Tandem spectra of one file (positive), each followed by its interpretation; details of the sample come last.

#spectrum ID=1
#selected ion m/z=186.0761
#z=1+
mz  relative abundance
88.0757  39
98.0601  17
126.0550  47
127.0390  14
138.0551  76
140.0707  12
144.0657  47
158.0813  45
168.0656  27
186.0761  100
Ion formula C8H12NO4+; adduct and structure open. May be an in-source fragment. Observed at 0.9 min.
Peak formulas, by exact mass: 186.0761 = precursor; 168.0656 = C8H10NO3+ (loss of H2O); 158.0813 = C7H12NO3+ (loss of CO); 144.0657 = C6H10NO3+ (loss of C2H2O); 140.0707 = C7H10NO2+ (loss of CH2O2); 138.0551 = C7H8NO2+ (loss of CH4O2); 127.0390 = C6H7O3+ (loss of C2H5NO); 126.0550 = C6H8NO2+ (loss of C2H4O2); 98.0601 = C5H8NO+ (loss of C3H4O3); 88.0757 = C4H10NO+ (loss of C4H2O3)

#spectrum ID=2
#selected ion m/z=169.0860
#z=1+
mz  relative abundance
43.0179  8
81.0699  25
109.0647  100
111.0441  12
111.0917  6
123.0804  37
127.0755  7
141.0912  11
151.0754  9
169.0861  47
Likely formula C9H12O3 ([M+H]+, ion C9H13O3+). Observed at 1.0 min.
Ranked candidates for C9H12O3 [M+H]+: 3-methyl-2-(3-oxobutyl)-2H-furan-5-one, CC(=O)CCC1OC(=O)C=C1C: 0.27; 3,5-dimethyl-5-(2-oxopropyl)furan-2-one, CC(=O)CC1(C)C=C(C)C(=O)O1: 0.14; CC(=O)CCC1=C(C)COC1=O (in silico): 0.05; not listed: 0.54
Peak formulas, by exact mass: 169.0861 = precursor; 151.0754 = C9H11O2+ (loss of H2O); 141.0912 = C8H13O2+ (loss of CO); 127.0755 = C7H11O2+ (loss of C2H2O); 111.0441 = C6H7O2+ (loss of C3H6O); 109.0647 = C7H9O+ (loss of C2H4O2); 81.0699 = C6H9+ (loss of C3H4O3); 43.0179 = C2H3O+ (loss of C7H10O2)

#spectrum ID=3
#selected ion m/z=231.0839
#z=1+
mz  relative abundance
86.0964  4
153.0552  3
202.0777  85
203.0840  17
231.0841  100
Unknown. Observed at 1.0 min.

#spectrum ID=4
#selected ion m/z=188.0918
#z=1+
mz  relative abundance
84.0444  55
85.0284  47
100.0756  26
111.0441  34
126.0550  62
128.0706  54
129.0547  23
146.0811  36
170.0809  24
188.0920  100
Ion formula C8H14NO4+; adduct and structure open. Observed at 1.0 min.
Peak formulas, by exact mass: 188.0920 = precursor; 170.0809 = C8H12NO3+ (loss of H2O); 146.0811 = C6H12NO3+ (loss of C2H2O); 129.0547 = C6H9O3+ (loss of C2H5NO); 128.0706 = C6H10NO2+ (loss of C2H4O2); 126.0550 = C6H8NO2+ (loss of C2H6O2); 111.0441 = C6H7O2+ (loss of C2H7NO2); 100.0756 = C5H10NO+ (loss of C3H4O3); 85.0284 = C4H5O2+ (loss of C4H9NO2); 84.0444 = C4H6NO+ (loss of C4H8O3)

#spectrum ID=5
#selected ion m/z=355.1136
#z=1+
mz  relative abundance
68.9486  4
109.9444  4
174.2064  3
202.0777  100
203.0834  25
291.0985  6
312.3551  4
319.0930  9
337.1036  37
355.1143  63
Unknown. Observed at 1.0 min.

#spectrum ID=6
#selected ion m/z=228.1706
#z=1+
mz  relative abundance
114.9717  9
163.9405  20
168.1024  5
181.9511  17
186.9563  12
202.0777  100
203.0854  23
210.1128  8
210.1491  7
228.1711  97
Unassigned. Observed at 1.0 min.

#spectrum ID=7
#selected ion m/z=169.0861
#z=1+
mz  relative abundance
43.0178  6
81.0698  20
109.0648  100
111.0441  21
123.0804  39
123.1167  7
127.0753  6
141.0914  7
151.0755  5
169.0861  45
Likely formula C9H12O3 ([M+H]+, ion C9H13O3+). Observed at 1.1 min.
Ranked candidates for C9H12O3 [M+H]+: 3-methyl-2-(3-oxobutyl)-2H-furan-5-one, CC(=O)CCC1OC(=O)C=C1C: 0.27; 3,5-dimethyl-5-(2-oxopropyl)furan-2-one, CC(=O)CC1(C)C=C(C)C(=O)O1: 0.14; CC(=O)CCC1=C(C)COC1=O (in silico): 0.05; not listed: 0.54
Peak formulas, by exact mass: 169.0861 = precursor; 151.0755 = C9H11O2+ (loss of H2O); 141.0914 = C8H13O2+ (loss of CO); 127.0753 = C7H11O2+ (loss of C2H2O); 111.0441 = C6H7O2+ (loss of C3H6O); 109.0648 = C7H9O+ (loss of C2H4O2); 81.0698 = C6H9+ (loss of C3H4O3); 43.0178 = C2H3O+ (loss of C7H10O2)

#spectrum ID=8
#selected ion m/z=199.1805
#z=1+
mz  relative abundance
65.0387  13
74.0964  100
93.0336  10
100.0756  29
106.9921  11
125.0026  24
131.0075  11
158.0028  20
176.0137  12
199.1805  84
Likely formula C11H22N2O ([M+H]+, ion C11H23N2O+). Observed at 1.1 min.
Ranked candidates for C11H22N2O [M+H]+: 3-cyclohexyl-1,1-diethylurea, CCN(CC)C(=O)NC1CCCCC1: 0.45; not listed: 0.55
Peak formulas, by exact mass: 199.1805 = precursor; 100.0756 = C5H10NO+ (loss of C6H13N); 93.0336 = C6H5O+ (loss of C5H18N2); 74.0964 = C4H12N+ (loss of C7H11NO); 65.0387 = C5H5+ (loss of C6H18N2O)

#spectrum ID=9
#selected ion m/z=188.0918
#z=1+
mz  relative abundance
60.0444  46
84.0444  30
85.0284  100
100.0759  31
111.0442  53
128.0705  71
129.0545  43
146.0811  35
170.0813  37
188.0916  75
Ion formula C8H14NO4+; adduct and structure open. Observed at 1.1 min.
Peak formulas, by exact mass: 188.0916 = precursor; 170.0813 = C8H12NO3+ (loss of H2O); 146.0811 = C6H12NO3+ (loss of C2H2O); 129.0545 = C6H9O3+ (loss of C2H5NO); 128.0705 = C6H10NO2+ (loss of C2H4O2); 111.0442 = C6H7O2+ (loss of C2H7NO2); 100.0759 = C5H10NO+ (loss of C3H4O3); 85.0284 = C4H5O2+ (loss of C4H9NO2); 84.0444 = C4H6NO+ (loss of C4H8O3); 60.0444 = C2H6NO+ (loss of C6H8O3)

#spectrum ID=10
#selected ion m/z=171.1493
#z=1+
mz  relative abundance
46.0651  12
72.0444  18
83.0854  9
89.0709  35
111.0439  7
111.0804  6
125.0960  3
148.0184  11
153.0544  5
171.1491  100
Likely formula C9H18N2O ([M+H]+, ion C9H19N2O+). Observed at 1.1 min.
Ranked candidates for C9H18N2O [M+H]+: 3-Cyclohexyl-1,1-dimethylurea, CN(C)C(=O)NC1CCCCC1: 0.44; not listed: 0.56
Peak formulas, by exact mass: 171.1491 = precursor; 125.0960 = C8H13O+ (loss of CH6N2); 111.0804 = C7H11O+ (loss of C2H8N2); 89.0709 = C3H9N2O+ (loss of C6H10); 83.0854 = C6H11+ (loss of C3H8N2O); 72.0444 = C3H6NO+ (loss of C6H13N); 46.0651 = C2H8N+ (loss of C7H11NO)

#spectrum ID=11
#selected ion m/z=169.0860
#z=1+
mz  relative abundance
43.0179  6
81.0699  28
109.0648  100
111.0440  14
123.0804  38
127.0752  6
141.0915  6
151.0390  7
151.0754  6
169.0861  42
Likely formula C9H12O3 ([M+H]+, ion C9H13O3+). Observed at 1.2 min.
Ranked candidates for C9H12O3 [M+H]+: 3-methyl-2-(3-oxobutyl)-2H-furan-5-one, CC(=O)CCC1OC(=O)C=C1C: 0.27; 3,5-dimethyl-5-(2-oxopropyl)furan-2-one, CC(=O)CC1(C)C=C(C)C(=O)O1: 0.14; CC(=O)CCC1=C(C)COC1=O (in silico): 0.05; not listed: 0.54
Peak formulas, by exact mass: 169.0861 = precursor; 151.0754 = C9H11O2+ (loss of H2O); 141.0915 = C8H13O2+ (loss of CO); 127.0752 = C7H11O2+ (loss of C2H2O); 111.0440 = C6H7O2+ (loss of C3H6O); 109.0648 = C7H9O+ (loss of C2H4O2); 81.0699 = C6H9+ (loss of C3H4O3); 43.0179 = C2H3O+ (loss of C7H10O2)

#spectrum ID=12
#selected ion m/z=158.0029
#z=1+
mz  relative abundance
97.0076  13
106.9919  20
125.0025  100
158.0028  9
Not annotated. Observed at 1.2 min.

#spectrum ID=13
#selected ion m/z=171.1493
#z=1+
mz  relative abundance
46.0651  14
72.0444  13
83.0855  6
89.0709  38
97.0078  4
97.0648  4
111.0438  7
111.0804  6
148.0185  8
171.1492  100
Likely formula C9H18N2O ([M+H]+, ion C9H19N2O+). Observed at 1.2 min.
Ranked candidates for C9H18N2O [M+H]+: 3-Cyclohexyl-1,1-dimethylurea, CN(C)C(=O)NC1CCCCC1: 0.43; not listed: 0.57
Peak formulas, by exact mass: 171.1492 = precursor; 111.0804 = C7H11O+ (loss of C2H8N2); 97.0648 = C6H9O+ (loss of C3H10N2); 89.0709 = C3H9N2O+ (loss of C6H10); 83.0855 = C6H11+ (loss of C3H8N2O); 72.0444 = C3H6NO+ (loss of C6H13N); 46.0651 = C2H8N+ (loss of C7H11NO)

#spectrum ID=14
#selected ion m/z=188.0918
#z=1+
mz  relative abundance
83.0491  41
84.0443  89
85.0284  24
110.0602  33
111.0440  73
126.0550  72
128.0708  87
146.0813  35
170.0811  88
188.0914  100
Ion formula C8H14NO4+; adduct and structure open. Observed at 1.3 min.
Peak formulas, by exact mass: 188.0914 = precursor; 170.0811 = C8H12NO3+ (loss of H2O); 146.0813 = C6H12NO3+ (loss of C2H2O); 128.0708 = C6H10NO2+ (loss of C2H4O2); 126.0550 = C6H8NO2+ (loss of C2H6O2); 111.0440 = C6H7O2+ (loss of C2H7NO2); 110.0602 = C6H8NO+ (loss of C2H6O3); 85.0284 = C4H5O2+ (loss of C4H9NO2); 84.0443 = C4H6NO+ (loss of C4H8O3); 83.0491 = C5H7O+ (loss of C3H7NO3)

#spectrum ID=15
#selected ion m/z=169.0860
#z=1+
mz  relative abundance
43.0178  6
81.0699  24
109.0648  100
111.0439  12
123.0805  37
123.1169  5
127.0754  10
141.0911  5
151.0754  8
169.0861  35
Likely formula C9H12O3 ([M+H]+, ion C9H13O3+). Observed at 1.3 min.
Ranked candidates for C9H12O3 [M+H]+: 3-methyl-2-(3-oxobutyl)-2H-furan-5-one, CC(=O)CCC1OC(=O)C=C1C: 0.27; 3,5-dimethyl-5-(2-oxopropyl)furan-2-one, CC(=O)CC1(C)C=C(C)C(=O)O1: 0.14; CC(=O)CCC1=C(C)COC1=O (in silico): 0.05; not listed: 0.54
Peak formulas, by exact mass: 169.0861 = precursor; 151.0754 = C9H11O2+ (loss of H2O); 141.0911 = C8H13O2+ (loss of CO); 127.0754 = C7H11O2+ (loss of C2H2O); 111.0439 = C6H7O2+ (loss of C3H6O); 109.0648 = C7H9O+ (loss of C2H4O2); 81.0699 = C6H9+ (loss of C3H4O3); 43.0178 = C2H3O+ (loss of C7H10O2)

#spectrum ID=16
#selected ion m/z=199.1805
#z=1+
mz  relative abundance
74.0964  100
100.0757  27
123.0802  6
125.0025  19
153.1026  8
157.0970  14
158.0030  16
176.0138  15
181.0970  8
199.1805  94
Likely formula C11H22N2O ([M+H]+, ion C11H23N2O+). Observed at 1.3 min.
Ranked candidates for C11H22N2O [M+H]+: 3-cyclohexyl-1,1-diethylurea, CCN(CC)C(=O)NC1CCCCC1: 0.46; not listed: 0.54
Peak formulas, by exact mass: 199.1805 = precursor; 100.0757 = C5H10NO+ (loss of C6H13N); 74.0964 = C4H12N+ (loss of C7H11NO)

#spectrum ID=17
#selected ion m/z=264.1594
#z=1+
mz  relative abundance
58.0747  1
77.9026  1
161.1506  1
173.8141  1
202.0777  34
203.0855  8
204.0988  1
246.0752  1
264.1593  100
Not annotated. Observed at 1.3 min.

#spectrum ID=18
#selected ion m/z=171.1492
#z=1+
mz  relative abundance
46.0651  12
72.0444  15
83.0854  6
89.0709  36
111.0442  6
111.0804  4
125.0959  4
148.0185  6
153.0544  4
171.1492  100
Likely formula C9H18N2O ([M+H]+, ion C9H19N2O+). Observed at 1.3 min.
Ranked candidates for C9H18N2O [M+H]+: 3-Cyclohexyl-1,1-dimethylurea, CN(C)C(=O)NC1CCCCC1: 0.44; not listed: 0.56
Peak formulas, by exact mass: 171.1492 = precursor; 125.0959 = C8H13O+ (loss of CH6N2); 111.0804 = C7H11O+ (loss of C2H8N2); 89.0709 = C3H9N2O+ (loss of C6H10); 83.0854 = C6H11+ (loss of C3H8N2O); 72.0444 = C3H6NO+ (loss of C6H13N); 46.0651 = C2H8N+ (loss of C7H11NO)

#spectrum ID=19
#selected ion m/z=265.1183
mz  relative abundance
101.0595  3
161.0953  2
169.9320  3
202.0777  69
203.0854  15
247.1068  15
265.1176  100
No annotation. Observed at 1.3 min.

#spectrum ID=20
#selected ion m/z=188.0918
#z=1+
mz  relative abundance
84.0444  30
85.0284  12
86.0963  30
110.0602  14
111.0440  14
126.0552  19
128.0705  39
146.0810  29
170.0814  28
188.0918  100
Ion formula C8H14NO4+; adduct and structure open. Observed at 1.4 min.
Peak formulas, by exact mass: 188.0918 = precursor; 170.0814 = C8H12NO3+ (loss of H2O); 146.0810 = C6H12NO3+ (loss of C2H2O); 128.0705 = C6H10NO2+ (loss of C2H4O2); 126.0552 = C6H8NO2+ (loss of C2H6O2); 111.0440 = C6H7O2+ (loss of C2H7NO2); 110.0602 = C6H8NO+ (loss of C2H6O3); 86.0963 = C5H12N+ (loss of C3H2O4); 85.0284 = C4H5O2+ (loss of C4H9NO2); 84.0444 = C4H6NO+ (loss of C4H8O3)

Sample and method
Listed for the study as a whole: Synechococcus, environmental samples
Mass spectrometer: Orbitrap Exploris 480
Material: DOM extract with high algal extract (45 ug)
Method: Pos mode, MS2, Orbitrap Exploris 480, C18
Study: DOM Interlab Ring Trial LCMS - Lab 26
